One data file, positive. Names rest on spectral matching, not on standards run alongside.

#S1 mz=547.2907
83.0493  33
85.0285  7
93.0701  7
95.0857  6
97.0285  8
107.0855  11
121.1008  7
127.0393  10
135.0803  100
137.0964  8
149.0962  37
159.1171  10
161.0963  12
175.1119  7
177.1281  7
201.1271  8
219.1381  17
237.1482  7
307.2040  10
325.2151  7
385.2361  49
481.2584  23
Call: Composition C30H43O9+; not identified further. Likely class: Steroids and steroid derivatives. It comes off at 174 s.
Fragment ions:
- m/z 83.0493 C5H7O+
- m/z 85.0285 C4H5O2+
- m/z 93.0701 C7H9+
- m/z 95.0857 C7H11+
- m/z 97.0285 C5H5O2+
- m/z 107.0855 C8H11+
- m/z 121.1008 C9H13+
- m/z 127.0393 C6H7O3+
- m/z 135.0803 C9H11O+
- m/z 137.0964 C9H13O+
- m/z 149.0962 C10H13O+
- m/z 159.1171 C12H15+
- m/z 161.0963 C11H13O+
- m/z 175.1119 C12H15O+
- m/z 177.1281 C12H17O+
- m/z 201.1271 C14H17O+
- m/z 219.1381 C14H19O2+
- m/z 237.1482 C14H21O3+
- m/z 325.2151 C22H29O2+
- m/z 385.2361 C24H33O4+ (C6H10O5 lost)
- m/z 481.2584 C29H37O6+ (CH6O3 lost)

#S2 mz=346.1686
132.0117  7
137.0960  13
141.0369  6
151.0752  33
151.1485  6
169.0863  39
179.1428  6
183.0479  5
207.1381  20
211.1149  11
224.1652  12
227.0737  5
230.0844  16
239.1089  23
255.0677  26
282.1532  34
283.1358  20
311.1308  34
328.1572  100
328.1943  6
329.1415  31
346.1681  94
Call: Composition C16H28NO5S+; not identified further. It comes off at 185 s.
Fragment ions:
- m/z 132.0117 C4H6NO2S+
- m/z 137.0960 C9H13O+
- m/z 141.0369 C7H9OS+
- m/z 151.0752 C9H11O2+ (C7H17NO3S lost)
- m/z 151.1485 C11H19+ (C5H9NO5S lost)
- m/z 169.0863 C9H13O3+ (C7H15NO2S lost)
- m/z 179.1428 C12H19O+ (C4H9NO4S lost)
- m/z 183.0479 C9H11O2S+ (C7H17NO3 lost)
- m/z 207.1381 C13H19O2+ (C3H9NO3S lost)
- m/z 211.1149 C12H19OS+ (C4H9NO4 lost)
- m/z 224.1652 C13H22NO2+ (C3H6O3S lost)
- m/z 227.0737 C11H15O3S+ (C5H13NO2 lost)
- m/z 230.0844 C10H16NO3S+ (C6H12O2 lost)
- m/z 239.1089 C13H19O2S+ (C3H9NO3 lost)
- m/z 282.1532 C15H24NO2S+ (CH2O2 + H2O lost)
- m/z 283.1358 C15H23O3S+ (CH5NO2 lost)
- m/z 311.1308 C16H23O4S+ (H2O + NH3 lost)
- m/z 328.1572 C16H26NO4S+ (H2O lost)
- m/z 329.1415 C16H25O5S+ (NH3 lost)
- m/z 346.1681 C16H28NO5S+ (precursor)

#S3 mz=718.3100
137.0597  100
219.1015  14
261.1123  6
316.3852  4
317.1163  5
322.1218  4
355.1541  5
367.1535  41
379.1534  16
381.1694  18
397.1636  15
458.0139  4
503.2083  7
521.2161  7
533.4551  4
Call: Likely formula C36H44O14 ([M+NH4]+, ion C36H48NO14+). It comes off at 183 s.
Fragment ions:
- m/z 137.0597 C8H9O2+
- m/z 219.1015 C13H15O3+
- m/z 261.1123 C15H17O4+
- m/z 317.1163 C21H17O3+
- m/z 355.1541 C21H23O5+
- m/z 367.1535 C22H23O5+
- m/z 379.1534 C23H23O5+
- m/z 381.1694 C23H25O5+
- m/z 397.1636 C23H25O6+
- m/z 521.2161 C30H33O8+ (C6H15NO6 lost)

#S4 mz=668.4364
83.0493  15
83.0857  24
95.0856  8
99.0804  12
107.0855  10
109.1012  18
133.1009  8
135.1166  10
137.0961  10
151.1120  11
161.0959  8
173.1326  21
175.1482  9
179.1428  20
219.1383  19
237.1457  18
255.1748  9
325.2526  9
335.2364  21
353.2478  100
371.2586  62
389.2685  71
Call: Likely formula C36H58O10 ([M+NH4]+, ion C36H62NO10+). It comes off at 180 s.
Fragment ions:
- m/z 83.0493 C5H7O+
- m/z 83.0857 C6H11+
- m/z 95.0856 C7H11+
- m/z 99.0804 C6H11O+
- m/z 107.0855 C8H11+
- m/z 109.1012 C8H13+
- m/z 133.1009 C10H13+
- m/z 135.1166 C10H15+
- m/z 137.0961 C9H13O+
- m/z 151.1120 C10H15O+
- m/z 161.0959 C11H13O+
- m/z 173.1326 C13H17+
- m/z 175.1482 C13H19+
- m/z 179.1428 C12H19O+
- m/z 219.1383 C14H19O2+
- m/z 255.1748 C18H23O+
- m/z 325.2526 C23H33O+
- m/z 335.2364 C24H31O+
- m/z 353.2478 C24H33O2+
- m/z 371.2586 C24H35O3+
- m/z 389.2685 C24H37O4+

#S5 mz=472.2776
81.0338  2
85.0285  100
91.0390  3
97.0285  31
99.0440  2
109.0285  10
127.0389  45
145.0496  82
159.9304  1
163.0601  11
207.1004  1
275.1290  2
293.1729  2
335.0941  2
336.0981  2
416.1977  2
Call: Likely formula C20H38O11 ([M+NH4]+, ion C20H42NO11+). It comes off at 176 s.
Fragment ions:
- m/z 85.0285 C4H5O2+
- m/z 97.0285 C5H5O2+
- m/z 109.0285 C6H5O2+
- m/z 127.0389 C6H7O3+
- m/z 145.0496 C6H9O4+
- m/z 163.0601 C6H11O5+
Chance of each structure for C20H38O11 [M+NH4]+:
- CCCCCCCCOC1OC(CO)C(OC2OC(CO)C(O)C(O)C2O)C(O)C1O: 0.18
- something else: 0.82

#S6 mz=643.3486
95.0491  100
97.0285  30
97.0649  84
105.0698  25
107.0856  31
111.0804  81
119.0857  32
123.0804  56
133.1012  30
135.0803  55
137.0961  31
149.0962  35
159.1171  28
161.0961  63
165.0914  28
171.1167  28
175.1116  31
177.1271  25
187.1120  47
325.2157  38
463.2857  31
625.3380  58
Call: Composition C36H51O10+; not identified further. It comes off at 172 s.
Fragment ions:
- m/z 95.0491 C6H7O+
- m/z 97.0285 C5H5O2+
- m/z 97.0649 C6H9O+
- m/z 105.0698 C8H9+
- m/z 107.0856 C8H11+
- m/z 111.0804 C7H11O+
- m/z 119.0857 C9H11+
- m/z 123.0804 C8H11O+
- m/z 133.1012 C10H13+
- m/z 135.0803 C9H11O+
- m/z 137.0961 C9H13O+
- m/z 149.0962 C10H13O+
- m/z 159.1171 C12H15+
- m/z 161.0961 C11H13O+
- m/z 165.0914 C10H13O2+
- m/z 171.1167 C13H15+
- m/z 175.1116 C12H15O+
- m/z 177.1271 C12H17O+
- m/z 187.1120 C13H15O+
- m/z 325.2157 C22H29O2+
- m/z 463.2857 C30H39O4+ (C6H12O6 lost)
- m/z 625.3380 C36H49O9+ (H2O lost)

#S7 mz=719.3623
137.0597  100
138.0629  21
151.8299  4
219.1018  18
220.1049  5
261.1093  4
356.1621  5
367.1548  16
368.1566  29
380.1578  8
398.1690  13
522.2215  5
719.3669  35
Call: Likely formula C36H56O13 ([M+Na]+, ion C36H56NaO13+). This ion alone may not settle the call. It comes off at 181 s.
Fragment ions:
- m/z 137.0597 C8H9O2+
- m/z 219.1018 C13H15O3+
- m/z 367.1548 C22H23O5+
- m/z 368.1566 C29H20+•
- m/z 398.1690 C21H27NaO6+•
- m/z 719.3669 C36H56NaO13+ (precursor)

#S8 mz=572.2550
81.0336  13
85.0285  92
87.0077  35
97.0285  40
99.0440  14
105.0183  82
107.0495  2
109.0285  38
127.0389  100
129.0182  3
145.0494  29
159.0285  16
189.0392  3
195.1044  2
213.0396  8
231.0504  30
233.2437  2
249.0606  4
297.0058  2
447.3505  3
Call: Likely formula C23H38O15 ([M+NH4]+, ion C23H42NO15+). It comes off at 181 s.
Fragment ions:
- m/z 81.0336 C5H5O+
- m/z 85.0285 C4H5O2+
- m/z 87.0077 C3H3O3+
- m/z 97.0285 C5H5O2+
- m/z 99.0440 C5H7O2+
- m/z 105.0183 C3H5O4+
- m/z 109.0285 C6H5O2+
- m/z 127.0389 C6H7O3+
- m/z 145.0494 C6H9O4+
- m/z 159.0285 C6H7O5+
- m/z 213.0396 C9H9O6+
- m/z 231.0504 C9H11O7+

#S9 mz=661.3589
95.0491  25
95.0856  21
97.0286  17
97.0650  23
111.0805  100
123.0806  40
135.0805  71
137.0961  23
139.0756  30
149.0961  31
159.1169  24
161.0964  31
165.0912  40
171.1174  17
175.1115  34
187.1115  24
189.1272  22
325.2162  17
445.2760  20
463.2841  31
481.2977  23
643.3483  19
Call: Composition C36H53O11+; not identified further. Likely class: Steroids and steroid derivatives. It comes off at 173 s.
Fragment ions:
- m/z 95.0491 C6H7O+
- m/z 95.0856 C7H11+
- m/z 97.0286 C5H5O2+
- m/z 97.0650 C6H9O+
- m/z 111.0805 C7H11O+
- m/z 123.0806 C8H11O+
- m/z 135.0805 C9H11O+
- m/z 137.0961 C9H13O+
- m/z 139.0756 C8H11O2+
- m/z 149.0961 C10H13O+
- m/z 159.1169 C12H15+
- m/z 161.0964 C11H13O+
- m/z 165.0912 C10H13O2+
- m/z 171.1174 C13H15+
- m/z 175.1115 C12H15O+
- m/z 187.1115 C13H15O+
- m/z 189.1272 C13H17O+
- m/z 325.2162 C22H29O2+
- m/z 463.2841 C30H39O4+ (C6H14O7 lost)
- m/z 643.3483 C36H51O10+ (H2O lost)

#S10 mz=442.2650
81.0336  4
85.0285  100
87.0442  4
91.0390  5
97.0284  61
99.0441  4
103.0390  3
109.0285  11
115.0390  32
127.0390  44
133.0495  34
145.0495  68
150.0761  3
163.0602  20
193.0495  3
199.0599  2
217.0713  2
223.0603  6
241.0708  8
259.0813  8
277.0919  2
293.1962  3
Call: Level 2: 2-octoxy-6-[[(2S,3R,4S,5R)-3,4,5-trihydroxyoxan-2-yl]oxymethyl]oxane-3,4,5-triol | C19H36O10 | [M+NH4]+ | CCCCCCCCOC1OC(COC2OCC(O)C(O)C2O)C(O)C(O)C1O Regioisomers cannot be ruled out by MS2. It comes off at 184 s.
Fragment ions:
- m/z 85.0285 C4H5O2+
- m/z 87.0442 C4H7O2+
- m/z 91.0390 C3H7O3+
- m/z 97.0284 C5H5O2+
- m/z 99.0441 C5H7O2+
- m/z 103.0390 C4H7O3+
- m/z 109.0285 C6H5O2+
- m/z 115.0390 C5H7O3+
- m/z 127.0390 C6H7O3+
- m/z 133.0495 C5H9O4+
- m/z 145.0495 C6H9O4+
- m/z 150.0761 C5H12NO4+
- m/z 163.0602 C6H11O5+
- m/z 193.0495 C10H9O4+
- m/z 199.0599 C9H11O5+
- m/z 217.0713 C9H13O6+
- m/z 223.0603 C11H11O5+
- m/z 241.0708 C11H13O6+
- m/z 293.1962 C14H29O6+ (C5H11NO4 lost)

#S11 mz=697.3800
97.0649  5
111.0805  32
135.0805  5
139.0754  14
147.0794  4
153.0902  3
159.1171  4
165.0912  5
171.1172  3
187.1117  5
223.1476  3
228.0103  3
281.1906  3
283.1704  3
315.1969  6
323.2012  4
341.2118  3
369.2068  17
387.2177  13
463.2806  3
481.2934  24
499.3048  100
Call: Likely formula C36H56O13 ([M+H]+, ion C36H57O13+). It comes off at 179 s.
Fragment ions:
- m/z 97.0649 C6H9O+
- m/z 111.0805 C7H11O+
- m/z 135.0805 C9H11O+
- m/z 139.0754 C8H11O2+
- m/z 165.0912 C10H13O2+
- m/z 187.1117 C13H15O+
- m/z 315.1969 C20H27O3+
- m/z 323.2012 C22H27O2+
- m/z 369.2068 C23H29O4+
- m/z 387.2177 C23H31O5+
- m/z 499.3048 C30H43O6+ (C6H14O7 lost)

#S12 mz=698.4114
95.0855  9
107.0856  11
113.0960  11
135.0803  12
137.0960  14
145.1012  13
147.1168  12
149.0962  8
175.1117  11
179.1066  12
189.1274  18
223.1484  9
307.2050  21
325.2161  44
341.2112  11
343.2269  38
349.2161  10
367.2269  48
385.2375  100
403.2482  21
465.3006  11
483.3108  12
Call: Likely formula C36H56O12 ([M+NH4]+, ion C36H60NO12+). It comes off at 183 s.
Fragment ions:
- m/z 95.0855 C7H11+
- m/z 107.0856 C8H11+
- m/z 113.0960 C7H13O+
- m/z 135.0803 C9H11O+
- m/z 137.0960 C9H13O+
- m/z 145.1012 C11H13+
- m/z 147.1168 C11H15+
- m/z 149.0962 C10H13O+
- m/z 175.1117 C12H15O+
- m/z 179.1066 C11H15O2+
- m/z 189.1274 C13H17O+
- m/z 223.1484 C17H19+
- m/z 307.2050 C22H27O+
- m/z 325.2161 C22H29O2+
- m/z 341.2112 C22H29O3+
- m/z 343.2269 C22H31O3+
- m/z 349.2161 C24H29O2+
- m/z 367.2269 C24H31O3+
- m/z 385.2375 C24H33O4+
- m/z 403.2482 C24H35O5+
Chance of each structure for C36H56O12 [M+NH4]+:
- CC(C)(O)C=CC(O)C(C)(O)C1C(O)CC2(C)C3CC=C4C(CC(OC5OC(CO)C(O)C(O)C5O)C(=O)C4(C)C)C3(C)C(=O)CC12C (in silico): 0.11
- CC1(C)C(=O)C(OC2OC(CO)C(O)C(O)C2O)CC2C1=CCC1C2(C)C(=O)CC2(C)C(C3(C)OC(C(C)(C)O)CC3O)C(O)CC12C: 0.06
- CC(=CC1CC(C)(O)C2C(CC3(C)C4C(O)C=C5C(CC(OC6OC(CO)C(O)C(O)C6O)C(O)C5(C)C)C4(C)C(=O)CC23C)O1)CO: 0.04
- something else: 0.79

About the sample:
Organism: Cucumis melo
MS platform: q-exactive
Material: root
Treatment: untreated seeds (control)
Time: 45 days plant
Dataset: Bacterized plants 2 - control and 3610
MassIVE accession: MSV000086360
